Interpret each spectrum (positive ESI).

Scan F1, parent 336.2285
MAJOR (above 15% of base peak):
86.097 [C5H12N+] 206.118 [C12H16NO2+] 234.124 [C12H16N3O2+] 319.201 [C18H27N2O3+ (loss of NH3)] 336.228 [precursor]
MINOR (below 15%):
70.065 [C4H8N+] 72.081 [C4H10N+] 84.081 [C5H10N+] 86.035 120.081 [C8H10N+]
Which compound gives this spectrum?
Ion C18H30N3O3+, likely [M+H]+ of C18H29N3O3; structure open. Class: Phenols. Observed at 126 s.
Candidates for C18H29N3O3 [M+H]+, with the chance of each: CC(=O)NCCCCNCCCNC(=O)CCc1ccc(O)cc1 (in silico) 0.20 | other 0.80

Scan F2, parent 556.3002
MAJOR (above 15% of base peak):
70.065 [C4H8N+] 72.081 [C4H10N+] 213.124 [C10H17N2O3+] 230.114 [C9H16N3O4+]
MINOR (below 15%):
74.060 [C3H8NO+] 116.071 [C5H10NO2+] 200.140 [C9H18N3O2+] 209.092 [C10H13N2O3+] 214.127 227.103 [C10H15N2O4+]
What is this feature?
Ion C25H42N5O9+, likely [M+H]+ of C25H41N5O9; structure open. Class: Polypeptides. Observed at 132 s.
Candidates for C25H41N5O9 [M+H]+, with the chance of each: CC(=O)NC(C(=O)NC(C(=O)NC(C(=O)N1CCCC1C(=O)N1CCCC1C(=O)O)C(C)C)C(C)O)C(C)O (in silico) 0.20 | other 0.80

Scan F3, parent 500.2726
MAJOR (above 15% of base peak):
70.066 [C4H8N+] 72.081 [C4H10N+] 86.097 [C5H12N+] 116.071 [C5H10NO2+] 215.139 [C10H19N2O3+] 286.140 [C12H20N3O5+]
MINOR (below 15%):
129.103 [C6H13N2O+] 201.125 [C9H17N2O3+] 258.145 [C11H20N3O4+] 357.214 [C16H29N4O5+]
Identity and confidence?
Ion C22H38N5O8+, likely [M+H]+ of C22H37N5O8; structure open. Observed at 156 s.

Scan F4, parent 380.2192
MAJOR (above 15% of base peak):
86.096 [C5H12N+] 101.071 [C4H9N2O+] 120.081 [C8H10N+] 128.071 [C6H10NO2+] 187.144 [C9H19N2O2+] 205.101 [C16H13+] 215.139 [C10H19N2O3+]
MINOR (below 15%):
188.148 221.129 [C12H17N2O2+] 317.154
Annotation?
Ion C19H30N3O5+, likely [M+H]+ of C19H29N3O5; structure open. Class: Polypeptides. Observed at 166 s.
Candidates for C19H29N3O5 [M+H]+, with the chance of each: Thr-Ile-Phe, CCC(C)C(NC(=O)C(N)C(C)O)C(=O)NC(Cc1ccccc1)C(=O)O 0.44 | Thr-Leu-Phe, CC(C)CC(NC(=O)C(N)C(C)O)C(=O)NC(Cc1ccccc1)C(=O)O 0.07 | other 0.49

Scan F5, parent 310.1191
MAJOR (above 15% of base peak):
120.081 [C8H10N+] 130.066 [C9H8N+] 292.108 [C17H14N3O2+ (loss of H2O)] 310.119 [precursor]
MINOR (below 15%):
70.066 [C4H8N+] 86.097 136.040 [C7H6NO2+] 137.060 [C8H9O2+] 164.074 293.113
What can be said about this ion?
Ion C17H16N3O3+, likely [M+H]+ of C17H15N3O3; structure open. Observed at 167 s.

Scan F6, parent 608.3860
MAJOR (above 15% of base peak):
70.065 72.081 86.097 89.060 [C4H9O2+] 133.086 [C6H13O3+] 143.118
MINOR (below 15%):
87.044 [C4H7O2+] 110.071 136.076 177.113 [C8H17O4+]
Best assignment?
Ion formula C26H58NO14+; adduct and structure open. Class: Organooxygen compounds. Observed at 167 s.

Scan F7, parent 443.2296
MAJOR (above 15% of base peak):
72.081 [C4H10N+] 97.076 [C5H9N2+] 114.103 [C5H12N3+] 123.044 [C7H7O2+] 131.130 [C5H15N4+] 225.091 [C15H13O2+] 267.102 [C17H15O3+] 443.229 [precursor]
MINOR (below 15%):
60.056 86.097 [C5H12N+]
Identity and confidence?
Ion C23H31N4O5+, likely [M+H]+ of C23H30N4O5; structure open. Observed at 172 s.

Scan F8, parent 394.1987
MAJOR (above 15% of base peak):
70.065 [C4H8N+] 72.081 [C4H10N+] 86.097 [C5H12N+] 120.081 [C8H10N+] 149.024 [C8H5O3+] 166.087 [C9H12NO2+] 201.124 [C9H17N2O3+]
MINOR (below 15%):
180.102 [C10H14NO2+] 183.113 [C9H15N2O2+] 229.118 [C10H17N2O4+]
Annotation?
Ion C19H28N3O6+, likely [M+H]+ of C19H27N3O6; structure open. Class: Polypeptides. Observed at 172 s.
Candidates for C19H27N3O6 [M+H]+, with the chance of each: Asp-Ile-Phe, CCC(C)C(NC(=O)C(N)CC(=O)O)C(=O)NC(Cc1ccccc1)C(=O)O 0.52 | Asp-Leu-Phe, CC(C)CC(NC(=O)C(N)CC(=O)O)C(=O)NC(Cc1ccccc1)C(=O)O 0.07 | other 0.41

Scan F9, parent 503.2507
MAJOR (above 15% of base peak):
70.065 [C4H8N+] 72.081 [C4H10N+] 86.097 [C5H12N+] 97.076 [C5H9N2+] 114.103 [C5H12N3+] 131.129 [C5H15N4+] 327.124 [C19H19O5+] 503.250 [precursor]
MINOR (below 15%):
137.060 [C8H9O2+] 285.113 [C17H17O4+]
Identity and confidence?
Ion C25H35N4O7+, likely [M+H]+ of C25H34N4O7; structure open. Observed at 173 s.

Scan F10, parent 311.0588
MAJOR (above 15% of base peak):
107.049 [C7H7O+] 121.065 [C8H9O+] 137.060 [C8H9O2+] 231.102 [C14H15O3+ (loss of SO3)] 311.058 [precursor]
MINOR (below 15%):
104.053 122.068 138.064 201.022 [C8H9O4S+] 232.105
Identity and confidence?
Ion C14H15O6S+, likely [M+H]+ of C14H14O6S; structure open. Class: Stilbenes. Observed at 173 s.
Candidates for C14H14O6S [M+H]+, with the chance of each: Dihydroresveratrol 4'-sulfate, O=S(=O)(O)Oc1ccc(CCc2cc(O)cc(O)c2)cc1 0.06 | dihydroresveratrol-3-O-sulfate, O=S(=O)(O)Oc1cc(O)cc(CCc2ccc(O)cc2)c1 0.04 | other 0.90

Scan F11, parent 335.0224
MAJOR (above 15% of base peak):
255.065 [C15H11O4+ (loss of SO3)] 256.069
MINOR (below 15%):
91.888 91.891 125.060 126.092 143.118 203.071 [C12H11O3+] 290.139 335.023 [precursor]
Identity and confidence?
Ion C15H11O7S+, likely [M+H]+ of C15H10O7S; structure open. Observed at 179 s.
Candidates for C15H10O7S [M+H]+, with the chance of each: Daidzein 4'-sulfate, O=c1c(-c2ccc(OS(=O)(=O)O)cc2)coc2cc(O)ccc12 0.18 | [3-(4-hydroxyphenyl)-4-oxochromen-7-yl] hydrogen sulfate, O=c1c(-c2ccc(O)cc2)coc2cc(OS(=O)(=O)O)ccc12 0.06 | other 0.76

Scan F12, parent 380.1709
MAJOR (above 15% of base peak):
121.065 [C8H9O+] 123.044 [C7H7O2+] 149.060 [C9H9O2+]
MINOR (below 15%):
91.889 116.071 124.048 137.060 [C8H9O2+] 150.063 167.070 [C9H11O3+] 291.196
What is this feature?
Ion C19H26NO7+, likely [M+NH4]+ of C19H22O7; structure open. Observed at 185 s.

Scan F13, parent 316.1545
MAJOR (above 15% of base peak):
84.081 [C5H10N+] 121.065 [C8H9O+] 128.071 [C6H10NO2+] 137.060 [C8H9O2+] 138.092 [C8H12NO+] 169.065 [C12H9O+] 197.060 [C13H9O2+] 215.071 [C13H11O3+] 316.155 [precursor]
MINOR (below 15%):
187.076 [C12H11O2+]
What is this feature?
Ion C18H22NO4+, likely [M+H]+ of C18H21NO4; structure open. Class: Phenols. Observed at 187 s.
Candidates for C18H21NO4 [M+H]+, with the chance of each: n-dihydroferuloyltyramine, COc1cc(CCC(=O)NCCc2ccc(O)cc2)ccc1O 0.45 | other 0.55

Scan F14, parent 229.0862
MAJOR (above 15% of base peak):
211.076 [C14H11O2+ (loss of H2O)] 229.086 [precursor]
MINOR (below 15%):
81.070 116.071 123.081 165.070 [C13H9+ (loss of CH2O2 + H2O)] 183.081 [C13H11O+ (loss of CH2O2)] 184.084 201.091 [C13H13O2+ (loss of CO)] 212.079
Best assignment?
Ion C14H13O3+, likely [M+H]+ of C14H12O3; structure open. Observed at 187 s.

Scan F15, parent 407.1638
MAJOR (above 15% of base peak):
86.097 [C5H12N+] 197.081 [C10H13O4+] 233.027 [C12H9O3S+] 322.075 [C15H16NO5S+ (loss of C5H11N)] 407.164 [precursor]
MINOR (below 15%):
88.039 [C3H6NO2+] 112.076 [C6H10NO+] 234.030 235.042 [C12H11O3S+] 259.043 [C14H11O3S+]
Which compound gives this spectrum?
Ion C20H27N2O5S+, likely [M+H]+ of C20H26N2O5S; structure open. Class: Carboxylic acids and derivatives. Observed at 188 s.

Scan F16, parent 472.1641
MAJOR (above 15% of base peak):
131.049 [C9H7O+] 137.060 [C8H9O2+] 145.065 [C10H9O+] 163.075 [C10H11O2+] 177.091 [C11H13O2+]
MINOR (below 15%):
86.097 164.079 178.095 179.071 [C10H11O3+] 357.170
What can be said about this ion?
Ion C21H30NO9S+, likely [M+NH4]+ of C21H26O9S; structure open. Class: Diarylheptanoids. Observed at 192 s.
Candidates for C21H26O9S [M+NH4]+, with the chance of each: COc1cc(CCC(=O)CC(O)CCc2ccc(OS(=O)(=O)O)c(OC)c2)ccc1O (in silico) 0.17 | other 0.83

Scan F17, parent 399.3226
MAJOR (above 15% of base peak):
70.065 [C4H8N+] 71.086 [C5H11+] 72.081 [C4H10N+] 111.044 [C6H7O2+] 129.055 [C6H9O3+] 224.165 [C13H22NO2+] 241.191 [C13H25N2O2+] 328.264 [C22H34NO+ (loss of H9NO3)] 345.290 [C22H37N2O+ (loss of 3 H2O)] 399.323 [precursor]
Best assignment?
Ion C22H43N2O4+, likely [M+H]+ of C22H42N2O4; structure open. Observed at 195 s.

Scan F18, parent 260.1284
MAJOR (above 15% of base peak):
123.044 [C7H7O2+] 161.060 [C10H9O2+ (loss of C5H9NO)] 189.055 [C11H9O3+ (loss of C4H9N)] 260.128 [precursor]
MINOR (below 15%):
72.081 [C4H10N+] 91.890 98.060 [C5H8NO+] 138.092 [C8H12NO+] 160.076 [C10H10NO+] 190.058
What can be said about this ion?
Ion formula C15H18NO3+; adduct and structure open. Observed at 198 s.

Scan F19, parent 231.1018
MAJOR (above 15% of base peak):
107.049 [C7H7O+ hydroxybenzyl] 121.065 [C8H9O+ (*CCc1ccc(O)cc1)] 137.060 [C8H9O2+ (*CCc1cc(O)cc(O)c1)] 231.102 [precursor]
MINOR (below 15%):
86.097 93.070 [C7H9+] 109.065 [C7H9O+ (*Cc1ccc(O)cc1)] 125.060 [C7H9O2+ (*Cc1cc(O)cc(O)c1)] 138.064 186.092
What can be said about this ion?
Dihydroresveratrol, C14H14O3, [M+H]+, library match (level 2). SMILES Oc1ccc(CCc2cc(O)cc(O)c2)cc1. Belongs to Phenylpropanoids and polyketides > Stilbenes. Observed at 198 s.

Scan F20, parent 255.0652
MAJOR (above 15% of base peak):
167.086 [C13H11+ (loss of C2O4)] 255.065 [precursor]
MINOR (below 15%):
123.044 [C7H7O2+] 137.024 [C7H5O3+] 163.039 [C9H7O3+ (loss of C6H4O)] 168.089 199.076 [C13H11O2+ (loss of C2O2)] 200.079 227.070 [C14H11O3+ (loss of CO)] 237.055
What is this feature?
Ion formula C15H11O4+; adduct and structure open. Observed at 200 s.

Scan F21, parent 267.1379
MAJOR (above 15% of base peak):
107.049 [C7H7O+] 133.065 [C9H9O+] 147.081 [C10H11O+] 159.081 [C11H11O+] 267.138 [precursor]
MINOR (below 15%):
108.053 121.065 [C8H9O+] 134.068 135.081 [C9H11O+] 173.096 [C12H13O+ (loss of C6H6O)]
What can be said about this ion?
Ion formula C18H19O2+; adduct and structure open. Observed at 201 s.

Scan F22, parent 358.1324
MAJOR (above 15% of base peak):
86.097 [C5H12N+] 278.175 [C16H24NO3+ (loss of SO3)] 358.131 [precursor]
MINOR (below 15%):
84.081 [C5H10N+] 87.100 91.891 123.044 [C7H7O2+] 137.060 [C8H9O2+] 199.181 279.179
Best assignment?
Ion C16H24NO6S+, likely [M+H]+ of C16H23NO6S; structure open. Observed at 207 s.
Candidates for C16H23NO6S [M+H]+, with the chance of each: Desmethyltetrahydropiperine sulfate, O=C(CCCCc1ccc(O)c(OS(=O)(=O)O)c1)N1CCCCC1 0.50 | O=C(CCCCc1ccc(OS(=O)(=O)O)c(O)c1)N1CCCCC1 (in silico) 0.03 | other 0.47

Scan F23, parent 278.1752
MAJOR (above 15% of base peak):
86.097 [C5H12N+] 278.175 [precursor]
MINOR (below 15%):
69.070 87.100 112.076 [C6H10NO+] 131.050 149.060 [C9H9O2+] 168.138 [C10H18NO+] 193.087 [C11H13O3+ (loss of C5H11N)] 260.165
Annotation?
Ion formula C16H24NO3+; adduct and structure open. Class: Piperidines. Observed at 218 s.

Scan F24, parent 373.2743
MAJOR (above 15% of base peak):
90.977 133.102 [C10H13+] 145.102 [C11H13+] 202.085 355.263 [C24H35O2+ (loss of H2O)] 356.267 373.275 [precursor]
MINOR (below 15%):
109.102 [C8H13+] 213.165 [C16H21+] 325.153
Annotation?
Ion formula C24H37O3+; adduct and structure open. Class: Steroids and steroid derivatives. Observed at 224 s.

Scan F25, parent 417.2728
MAJOR (above 15% of base peak):
417.273 [precursor]
MINOR (below 15%):
71.086 [C5H11+] 101.060 [C5H9O2+] 111.044 [C6H7O2+] 129.055 [C6H9O3+] 147.065 [C6H11O4+] 183.102 [C10H15O3+] 201.113 [C10H17O4+] 294.136 401.217
Annotation?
Ion formula C22H38N2NaO4+; adduct and structure open. Another ion of the same compound would help confirm this. Observed at 229 s.

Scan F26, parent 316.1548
MAJOR (above 15% of base peak):
107.049 [C7H7O+] 133.065 [C9H9O+] 263.107 [C18H15O2+ (loss of 2 H2O + NH3)] 281.117 [C18H17O3+ (loss of H2O + NH3)] 299.128 [C18H19O4+ (loss of NH3)] 302.043
MINOR (below 15%):
85.029 97.065 149.060 [C9H9O2+] 282.120
What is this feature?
Tentative: Enterolactone (C18H18O4, [M+NH4]+), O=C1OCC(Cc2cccc(O)c2)C1Cc1cccc(O)c1, or a close isomer. Class: Furanoid lignans. Observed at 230 s.

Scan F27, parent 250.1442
MAJOR (above 15% of base peak):
120.081 [C8H10N+] 180.102 [C10H14NO2+ (loss of C4H6O)]
MINOR (below 15%):
71.049 [C4H7O+] 80.948 121.065 [C8H9O+] 121.084 121.102 190.123 [C12H16NO+ (loss of C2H4O2)] 204.102 250.143 [precursor]
Identity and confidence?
Level 3: related to the [M+H]+ ion of 3-hydroxypentanoyl phenylalanine, CCC(O)CC(=O)NC(Cc1ccccc1)C(=O)O, with -O (-15.9949 Da). Ion C14H20NO3+, neutral C14H19NO3. The link is tentative. Observed at 231 s.

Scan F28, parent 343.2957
MAJOR (above 15% of base peak):
85.029 [C4H5O2+] 240.232 [C15H30NO+] 241.236
MINOR (below 15%):
86.032 89.060 112.076 133.086 183.175 258.022 283.190
What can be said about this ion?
Ion formula C19H39N2O3+; adduct and structure open. Class: Carboxylic acids and derivatives. Observed at 253 s.

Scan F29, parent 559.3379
MAJOR (above 15% of base peak):
227.143 [C16H19O+] 235.148 [C18H19+] 243.138 [C16H19O2+] 307.243 [C23H31+] 317.226 [C24H29+] 335.237 [C24H31O+] 336.241 353.248 [C24H33O2+] 354.251 524.302 [C31H42NO6+ (loss of H2O + NH3)]
Best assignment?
Ion C31H47N2O7+, likely [M+NH4]+ of C31H43NO7; structure open. Class: Steroids and steroid derivatives. Observed at 255 s.
Candidates for C31H43NO7 [M+NH4]+, with the chance of each: CC(CCC(=O)Nc1ccc(O)c(C(=O)O)c1)C1CCC2C3C(=O)CC4CC(O)CCC4(C)C3CC(O)C12C (in silico) 0.20 | other 0.80

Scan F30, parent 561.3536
MAJOR (above 15% of base peak):
159.117 [C12H15+] 199.149 [C15H19+] 209.133 [C16H17+] 213.164 [C16H21+] 227.143 [C16H19O+] 236.092 [C12H14NO4+] 319.242 [C24H31+] 337.253 [C24H33O+] 490.296 [C31H40NO4+ (loss of H9NO3)] 491.299
Which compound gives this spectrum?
Ion C31H49N2O7+, likely [M+NH4]+ of C31H45NO7; structure open. Class: Steroids and steroid derivatives. Observed at 267 s.
Candidates for C31H45NO7 [M+NH4]+, with the chance of each: CC(CCC(=O)Nc1ccc(O)c(C(=O)O)c1)C1CCC2C3C(O)CC4CC(O)CCC4(C)C3CC(O)C12C (in silico) 0.15 | other 0.85

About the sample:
Source: Homo sapiens
Mass spectrometer: Q Exactive
Preparation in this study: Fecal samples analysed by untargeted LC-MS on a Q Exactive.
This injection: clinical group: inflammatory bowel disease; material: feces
Project: IBD Stool Samples Metabolomics
MassIVE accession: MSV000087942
